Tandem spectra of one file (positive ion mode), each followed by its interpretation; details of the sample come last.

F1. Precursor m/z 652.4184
major (>25%): 86.0965 [C5H12N+], 124.9999, 184.0742. minor (<25%): 185.0782.
Assignment: The ion is C32H63NO10P+. It comes off at 191 s.

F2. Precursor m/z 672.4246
major (>25%): 86.0965 [C5H12N+], 125.0003, 184.0746. minor (<25%): 79.0554 [C6H7+], 104.1078 [C5H14NO+], 131.0873 [C10H11+], 149.0971 [C10H13O+], 185.0769, 341.3068 [C21H41O3+], 531.4045 [C31H56NaO5+].
Assignment: The ion is C33H64NNaO9P+. This ion alone may not settle the call. It comes off at 229 s.

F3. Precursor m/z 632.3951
major (>25%): 86.0967 [C5H12N+], 124.9996, 184.0747. minor (<25%): 79.0542 [C6H7+], 81.0700 [C6H9+], 85.0297 [C4H5O2+], 109.0653 [C7H9O+], 185.0775, 225.1129 [C12H17O4+], 491.3734 [C30H51O5+].
Assignment: The ion is C32H59NO9P+. Likely class: Glycerophospholipids. It comes off at 216 s.

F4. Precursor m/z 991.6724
major (>25%): 104.1072 [C5H14NO+], 184.0742, 496.3409. minor (<25%): 86.0966 [C5H12N+], 125.0003, 185.0771, 497.3453.
Assignment: The ion is C48H101N2O14P2+. It comes off at 177 s.

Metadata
Organism or sample type: Mus musculus
Instrument: maXis
Preparation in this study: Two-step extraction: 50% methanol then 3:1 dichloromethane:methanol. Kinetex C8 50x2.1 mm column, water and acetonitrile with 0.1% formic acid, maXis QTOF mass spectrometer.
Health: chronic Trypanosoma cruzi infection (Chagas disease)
Material: heart tissue
Title: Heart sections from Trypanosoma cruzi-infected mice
